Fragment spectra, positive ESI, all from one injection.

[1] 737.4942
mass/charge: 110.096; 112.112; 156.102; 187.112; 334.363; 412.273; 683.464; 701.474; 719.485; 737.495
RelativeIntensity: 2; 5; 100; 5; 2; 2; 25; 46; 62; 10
ann: -; C7H14N+; C8H14NO2+; C13H15O+; -; -; C40H63N2O7+; C40H65N2O8+; C40H67N2O9+; C40H69N2O10+ precursor
What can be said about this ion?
Tentative composition C40H69N2O10+. Eluted at 6.8 min.

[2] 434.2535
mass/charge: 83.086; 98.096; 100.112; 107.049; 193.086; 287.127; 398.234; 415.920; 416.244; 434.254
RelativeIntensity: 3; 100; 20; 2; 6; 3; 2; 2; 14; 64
ann: -; C6H12N+; C6H14N+; -; C11H13O3+; -; -; -; C24H34NO5+; C24H36NO6+ precursor
Annotation?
Likely formula C24H35NO6 ([M+H]+, ion C24H36NO6+). Eluted at 6.9 min.
Candidates for C24H35NO6 [M+H]+, with the chance of each: CC1=CC2OC(=O)C(CN3CCCCC3)C2C(OC(=O)C(C)C)CC(C)(O)C=CC1=O 11%; not listed 89%

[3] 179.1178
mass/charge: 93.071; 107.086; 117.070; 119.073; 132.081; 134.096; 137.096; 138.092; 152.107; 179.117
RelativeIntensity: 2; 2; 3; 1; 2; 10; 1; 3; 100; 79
ann: -; C8H11+; C9H9+; -; C9H10N+; C9H12N+; -; -; C9H14NO+; C10H15N2O+ precursor
What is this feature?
[M+H]+, C10H14N2O, CCCCc1ccc(C(N)=O)nc1, Bupicomide [level 2]. Compound class: Pyridines and derivatives. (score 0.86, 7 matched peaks). Eluted at 6.9 min.

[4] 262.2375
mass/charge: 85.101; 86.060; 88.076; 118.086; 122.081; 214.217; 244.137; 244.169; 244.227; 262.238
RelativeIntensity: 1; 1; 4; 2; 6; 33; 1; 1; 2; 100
ann: -; -; C4H10NO+; C5H12NO2+; C4H12NO3+; C13H28NO+; -; -; C14H30NO2+; C14H32NO3+ precursor
Annotation?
Composition C14H32NO3+; not identified further. Eluted at 7.0 min.

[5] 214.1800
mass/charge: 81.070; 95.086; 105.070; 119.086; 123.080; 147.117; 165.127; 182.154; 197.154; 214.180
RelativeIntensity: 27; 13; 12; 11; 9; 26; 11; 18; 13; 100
ann: C6H9+; C7H11+; C8H9+; C9H11+; -; C11H15+; C11H17O+; C11H20NO+; C12H21O2+; C12H24NO2+ precursor
What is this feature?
Composition C12H24NO2+; not identified further. Eluted at 7.3 min.

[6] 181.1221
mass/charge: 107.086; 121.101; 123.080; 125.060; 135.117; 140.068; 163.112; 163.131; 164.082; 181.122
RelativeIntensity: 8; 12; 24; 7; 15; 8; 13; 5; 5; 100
ann: C8H11+; C9H13+; C8H11O+; C7H9O2+; C10H15+; -; C11H15O+; -; -; C11H17O2+ precursor
Annotation?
Composition C11H17O2+; not identified further. Eluted at 7.5 min.

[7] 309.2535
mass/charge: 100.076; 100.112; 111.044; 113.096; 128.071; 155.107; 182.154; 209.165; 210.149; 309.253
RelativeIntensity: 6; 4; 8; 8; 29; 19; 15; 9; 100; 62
ann: C5H10NO+; -; C6H7O2+; C7H13O+; C6H10NO2+; C9H15O2+; C11H20NO+; C12H21N2O+; C12H20NO2+; C18H33N2O2+ precursor
What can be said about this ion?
Likely formula C18H32N2O2 ([M+H]+, ion C18H33N2O2+). Eluted at 7.5 min.
Candidates for C18H32N2O2 [M+H]+, with the chance of each: N,N'-dicyclohexylhexanediamide, O=C(CCCCC(=O)NC1CCCCC1)NC1CCCCC1 48%; N,N'-bis[(E)-hex-1-enyl]hexanediamide, CCCCC=CNC(=O)CCCCC(=O)NC=CCCCC 3%; not listed 49%

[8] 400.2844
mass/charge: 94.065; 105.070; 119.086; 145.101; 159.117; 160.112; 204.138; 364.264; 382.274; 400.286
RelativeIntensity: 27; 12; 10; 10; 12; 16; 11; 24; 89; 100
ann: C6H8N+; C8H9+; C9H11+; C11H13+; C12H15+; C11H14N+; C13H18NO+; C25H34NO+; C25H36NO2+; C25H38NO3+ precursor
Identity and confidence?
Likely formula C25H37NO3 ([M+H]+, ion C25H38NO3+). Eluted at 7.6 min.

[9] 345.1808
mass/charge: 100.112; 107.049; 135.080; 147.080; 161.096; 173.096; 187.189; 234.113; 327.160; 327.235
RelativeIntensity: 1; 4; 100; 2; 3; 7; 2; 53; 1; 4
ann: -; C7H7O+; C9H11O+; -; -; C12H13O+; -; C13H16NO3+; -; -
What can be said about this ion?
Composition C19H25N2O4+; not identified further. Eluted at 7.7 min.

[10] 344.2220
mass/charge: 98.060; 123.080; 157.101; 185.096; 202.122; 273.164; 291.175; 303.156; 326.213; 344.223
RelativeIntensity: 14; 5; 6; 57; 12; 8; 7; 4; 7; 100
ann: C5H8NO+; C8H11O+; C12H13+; C13H13O+; C13H16NO+; C21H21+; C21H23O+; -; -; C21H30NO3+ precursor
What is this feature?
Composition C21H30NO3+; not identified further. Eluted at 7.8 min.

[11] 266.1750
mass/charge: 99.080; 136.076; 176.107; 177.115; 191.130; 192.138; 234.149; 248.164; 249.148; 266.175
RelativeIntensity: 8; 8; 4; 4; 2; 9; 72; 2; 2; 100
ann: C6H11O+; C8H10NO+; C11H14NO+; -; -; C12H18NO+; C14H20NO2+; -; -; C15H24NO3+ precursor
What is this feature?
Composition C15H24NO3+; not identified further. Eluted at 8.0 min.

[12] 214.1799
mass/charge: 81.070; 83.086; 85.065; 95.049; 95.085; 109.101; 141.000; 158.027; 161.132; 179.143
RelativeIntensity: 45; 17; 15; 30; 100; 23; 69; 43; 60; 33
ann: C6H9+; C6H11+; C5H9O+; C6H7O+; C7H11+; C8H13+; -; -; C12H17+; C12H19O+
Annotation?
Composition C12H24NO2+; not identified further. Eluted at 8.1 min.

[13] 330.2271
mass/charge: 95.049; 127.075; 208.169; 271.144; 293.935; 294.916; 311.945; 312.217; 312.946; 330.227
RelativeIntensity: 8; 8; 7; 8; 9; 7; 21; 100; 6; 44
ann: C6H7O+; C7H11O2+; C13H22NO+; -; -; -; -; C17H30NO4+; -; C17H32NO5+ precursor
Which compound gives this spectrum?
Composition C17H32NO5+; not identified further. Eluted at 8.2 min.

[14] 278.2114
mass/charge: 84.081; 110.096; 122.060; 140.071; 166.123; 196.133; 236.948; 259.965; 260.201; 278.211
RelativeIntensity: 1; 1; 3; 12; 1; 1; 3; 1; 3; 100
ann: C5H10N+; C7H12N+; C7H8NO+; C7H10NO2+; C10H16NO+; C11H18NO2+; -; -; C17H26NO+; C17H28NO2+ precursor
What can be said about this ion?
Composition C17H28NO2+; not identified further. Eluted at 8.4 min.

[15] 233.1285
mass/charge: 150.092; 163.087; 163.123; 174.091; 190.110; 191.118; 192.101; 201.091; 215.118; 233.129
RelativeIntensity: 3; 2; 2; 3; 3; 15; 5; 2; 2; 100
ann: C9H12NO+; C9H11N2O+; C10H15N2+; C11H12NO+; C11H14N2O+•; C11H15N2O+; C11H14NO2+; -; C13H15N2O+; C13H17N2O2+ precursor
Annotation?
Composition C13H17N2O2+; not identified further. Eluted at 8.4 min.

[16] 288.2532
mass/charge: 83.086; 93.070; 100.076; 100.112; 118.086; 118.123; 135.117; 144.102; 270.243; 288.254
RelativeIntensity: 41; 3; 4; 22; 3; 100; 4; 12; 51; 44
ann: C6H11+; -; C5H10NO+; C6H14N+; -; C6H16NO+; -; C7H14NO2+; C16H32NO2+; C16H34NO3+ precursor
What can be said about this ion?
Likely formula C16H33NO3 ([M+H]+, ion C16H34NO3+). Class: Fatty Acyls. Eluted at 8.5 min.

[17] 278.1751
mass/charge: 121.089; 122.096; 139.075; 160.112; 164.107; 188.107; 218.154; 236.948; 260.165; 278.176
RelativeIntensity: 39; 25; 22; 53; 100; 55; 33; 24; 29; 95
ann: C8H11N+•; C8H12N+; C8H11O2+; C11H14N+; C10H14NO+; C12H14NO+; C14H20NO+; -; C16H22NO2+; C16H24NO3+ precursor
Which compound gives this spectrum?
Likely formula C16H23NO3 ([M+H]+, ion C16H24NO3+). Eluted at 8.6 min.

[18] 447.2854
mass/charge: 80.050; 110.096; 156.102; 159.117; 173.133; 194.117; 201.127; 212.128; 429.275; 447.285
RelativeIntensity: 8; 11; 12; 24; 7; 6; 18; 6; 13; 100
ann: C5H6N+; C7H12N+; C8H14NO2+; C12H15+; C13H17+; C11H16NO2+; C14H17O+; C11H18NO3+; C25H37N2O4+; C25H39N2O5+ precursor
Annotation?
Composition C25H39N2O5+; not identified further. Eluted at 8.6 min.

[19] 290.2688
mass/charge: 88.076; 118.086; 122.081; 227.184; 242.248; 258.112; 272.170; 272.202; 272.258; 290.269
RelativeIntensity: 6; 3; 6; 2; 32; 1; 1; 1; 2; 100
ann: C4H10NO+; C5H12NO2+; C4H12NO3+; -; C15H32NO+; -; -; -; C16H34NO2+; C16H36NO3+ precursor
What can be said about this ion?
Likely formula C16H35NO3 ([M+H]+, ion C16H36NO3+). Class: Organonitrogen compounds. Eluted at 8.7 min.
Candidates for C16H35NO3 [M+H]+, with the chance of each: N,N-bis(2-hydroxyethyl)dodecan-1-amine oxide, CCCCCCCCCCCC[N+]([O-])(CCO)CCO 46%; not listed 54%

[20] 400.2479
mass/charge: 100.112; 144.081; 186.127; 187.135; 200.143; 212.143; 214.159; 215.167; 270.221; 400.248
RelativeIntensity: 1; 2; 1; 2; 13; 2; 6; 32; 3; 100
ann: -; C10H10N+; -; -; C14H18N+; C15H18N+; C15H20N+; C15H21N+•; C19H28N+; C24H34NO4+ precursor
What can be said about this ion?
Tentative composition C24H34NO4+. Eluted at 8.7 min.

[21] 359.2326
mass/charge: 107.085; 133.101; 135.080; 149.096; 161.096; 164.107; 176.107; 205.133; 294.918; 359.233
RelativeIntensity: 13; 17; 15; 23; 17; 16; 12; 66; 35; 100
ann: C8H11+; C10H13+; C9H11O+; C10H13O+; C11H13O+; C10H14NO+; C11H14NO+; C12H17N2O+; -; C21H31N2O3+ precursor
Annotation?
Composition C21H31N2O3+; not identified further. Eluted at 8.8 min.

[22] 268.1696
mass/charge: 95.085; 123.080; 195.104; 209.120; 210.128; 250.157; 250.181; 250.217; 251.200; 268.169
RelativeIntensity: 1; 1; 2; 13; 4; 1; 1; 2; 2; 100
ann: C7H11+; C8H11O+; C14H13N+•; C15H15N+•; C15H16N+; -; -; -; -; C18H22NO+ precursor
Best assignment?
Composition C18H22NO+; not identified further. Eluted at 9.0 min.

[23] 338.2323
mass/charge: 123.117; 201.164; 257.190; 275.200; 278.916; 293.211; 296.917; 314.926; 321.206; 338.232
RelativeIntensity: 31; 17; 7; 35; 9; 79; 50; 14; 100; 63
ann: C9H15+; C15H21+; C18H25O+; C18H27O2+; -; C18H29O3+; -; -; C19H29O4+; C19H32NO4+ precursor
Best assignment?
Likely formula C19H28O4 ([M+NH4]+, ion C19H32NO4+). Eluted at 9.0 min.

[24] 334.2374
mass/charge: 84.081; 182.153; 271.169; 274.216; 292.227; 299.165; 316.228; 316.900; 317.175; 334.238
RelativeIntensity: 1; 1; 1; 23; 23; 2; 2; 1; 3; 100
ann: C5H10N+; C11H20NO+; C18H23O2+; C18H28NO+; C18H30NO2+; -; C20H30NO2+; -; -; C20H32NO3+ precursor
Which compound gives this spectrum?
Composition C20H32NO3+; not identified further. Eluted at 9.1 min.

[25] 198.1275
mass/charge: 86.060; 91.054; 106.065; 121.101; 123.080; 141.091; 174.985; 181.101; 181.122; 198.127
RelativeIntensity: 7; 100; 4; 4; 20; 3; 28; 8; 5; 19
ann: -; C7H7+; C7H8N+; -; -; -; -; C14H13+; -; C14H16N+ precursor
Annotation?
Composition C14H16N+; not identified further. Class: Benzene and substituted derivatives. Eluted at 9.3 min.

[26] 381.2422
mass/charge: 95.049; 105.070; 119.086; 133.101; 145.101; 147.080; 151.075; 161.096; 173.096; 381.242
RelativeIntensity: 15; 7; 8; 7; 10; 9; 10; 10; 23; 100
ann: C6H7O+; C8H9+; C9H11+; C10H13+; C11H13+; C10H11O+; C9H11O2+; C11H13O+; C12H13O+; C25H33O3+ precursor
Identity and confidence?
Composition C25H33O3+; not identified further. Eluted at 9.4 min.

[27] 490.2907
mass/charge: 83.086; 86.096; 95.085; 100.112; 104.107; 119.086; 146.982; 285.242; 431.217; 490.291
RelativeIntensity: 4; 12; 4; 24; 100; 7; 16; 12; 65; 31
ann: -; C5H12N+; -; -; C5H14NO+; -; C2H5NaO4P+; C17H33O3+; C19H37NaO7P+; C22H46NNaO7P+ precursor
What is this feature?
[M+Na]+ of LPC 14:0, C22H46NO7P; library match, given at the level the spectrum supports. Class: lysophosphatidylcholine. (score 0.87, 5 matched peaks). Eluted at 9.4 min.

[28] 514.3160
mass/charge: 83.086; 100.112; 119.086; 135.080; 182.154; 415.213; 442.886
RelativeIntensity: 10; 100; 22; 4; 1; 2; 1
ann: C6H11+; C6H14N+; C9H11+; -; -; -; -
Identity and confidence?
Tentative composition C30H44NO6+. Eluted at 9.5 min.

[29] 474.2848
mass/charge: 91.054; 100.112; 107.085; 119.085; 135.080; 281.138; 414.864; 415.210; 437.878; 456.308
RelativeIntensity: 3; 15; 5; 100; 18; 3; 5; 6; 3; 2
ann: -; C6H14N+; C8H11+; C9H11+; C9H11O+; -; -; -; -; -
What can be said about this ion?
Composition C27H40NO6+; not identified further. Eluted at 9.5 min.

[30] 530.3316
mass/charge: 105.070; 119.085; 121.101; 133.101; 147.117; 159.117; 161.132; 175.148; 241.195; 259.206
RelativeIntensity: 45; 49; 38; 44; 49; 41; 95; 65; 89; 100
ann: C8H9+; C9H11+; C9H13+; C10H13+; C11H15+; C12H15+; C12H17+; C13H19+; C18H25+; C18H27O+
What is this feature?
Likely formula C27H44O9 ([M+NH4]+, ion C27H48NO9+). Eluted at 9.6 min.

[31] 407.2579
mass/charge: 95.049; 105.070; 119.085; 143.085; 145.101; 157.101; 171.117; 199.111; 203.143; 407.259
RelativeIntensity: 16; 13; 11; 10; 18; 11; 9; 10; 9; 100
ann: C6H7O+; C8H9+; C9H11+; C11H11+; C11H13+; C12H13+; C13H15+; C14H15O+; C14H19O+; C27H35O3+ precursor
What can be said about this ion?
Tentative composition C27H35O3+. Eluted at 9.7 min.

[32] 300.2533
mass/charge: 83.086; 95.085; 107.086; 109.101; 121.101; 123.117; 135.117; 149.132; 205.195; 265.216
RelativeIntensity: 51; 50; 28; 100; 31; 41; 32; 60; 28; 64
ann: C6H11+; C7H11+; C8H11+; C8H13+; C9H13+; C9H15+; C10H15+; C11H17+; C15H25+; C17H29O2+
What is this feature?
Likely formula C17H30O3 ([M+NH4]+, ion C17H34NO3+). Eluted at 9.7 min.

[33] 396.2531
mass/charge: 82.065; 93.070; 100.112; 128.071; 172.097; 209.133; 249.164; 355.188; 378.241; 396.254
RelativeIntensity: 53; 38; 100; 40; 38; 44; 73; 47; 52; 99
ann: C5H8N+; C7H9+; C6H14N+; C6H10NO2+; C8H14NO3+; C16H17+; C19H21+; -; -; C25H34NO3+ precursor
Annotation?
C25H34NO3+ fits the precursor and fragments; [M+H]+ of C25H33NO3. Structure not assigned. Eluted at 9.7 min.

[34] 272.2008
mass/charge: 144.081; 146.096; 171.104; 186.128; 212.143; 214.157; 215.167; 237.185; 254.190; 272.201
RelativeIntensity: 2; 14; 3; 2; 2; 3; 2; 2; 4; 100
ann: C10H10N+; C10H12N+; C12H13N+•; C13H16N+; C15H18N+; -; C15H21N+•; -; C18H24N+; C18H26NO+ precursor
Identity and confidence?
Likely formula C18H25NO ([M+H]+, ion C18H26NO+). Eluted at 9.7 min.

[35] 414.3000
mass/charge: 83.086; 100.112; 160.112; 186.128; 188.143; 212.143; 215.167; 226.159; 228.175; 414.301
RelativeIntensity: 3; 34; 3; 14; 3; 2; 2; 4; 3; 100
ann: C6H11+; C6H14N+; C11H14N+; C13H16N+; C13H18N+; C15H18N+; -; C16H20N+; C16H22N+; C26H40NO3+ precursor
Annotation?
Composition C26H40NO3+; not identified further. Eluted at 9.7 min.

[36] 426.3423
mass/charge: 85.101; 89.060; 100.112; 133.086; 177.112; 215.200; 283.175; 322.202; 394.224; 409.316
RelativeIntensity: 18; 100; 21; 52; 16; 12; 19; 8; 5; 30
ann: C6H13+; C4H9O2+; -; C6H13O3+; C8H17O4+; C13H27O2+; C12H27O7+; -; -; C21H45O7+
What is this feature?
Composition C21H48NO7+; not identified further. Class: Organooxygen compounds. Eluted at 9.8 min.

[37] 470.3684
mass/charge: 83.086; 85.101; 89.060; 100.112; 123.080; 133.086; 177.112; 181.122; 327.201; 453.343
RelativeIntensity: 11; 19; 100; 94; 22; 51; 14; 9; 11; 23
ann: C6H11+; C6H13+; C4H9O2+; -; C8H11O+; C6H13O3+; C8H17O4+; C11H17O2+; C14H31O8+; C23H49O8+
Best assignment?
Composition C23H52NO8+; not identified further. Class: Organooxygen compounds. Eluted at 9.8 min.

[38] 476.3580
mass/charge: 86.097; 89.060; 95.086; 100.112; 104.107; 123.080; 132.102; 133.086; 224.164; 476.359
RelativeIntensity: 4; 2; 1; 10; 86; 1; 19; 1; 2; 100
ann: C5H12N+; -; -; C6H14N+; C5H14NO+; -; C6H14NO2+; -; -; C25H50NO7+ precursor
Best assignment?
Tentative composition C25H50NO7+. Eluted at 9.8 min.

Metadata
Source given for the study: environmental samples
Instrument: Q Exactive
Sample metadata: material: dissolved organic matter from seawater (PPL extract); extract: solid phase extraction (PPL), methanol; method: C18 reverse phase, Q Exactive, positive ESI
Study: Lab ETNP 2017 and 2018
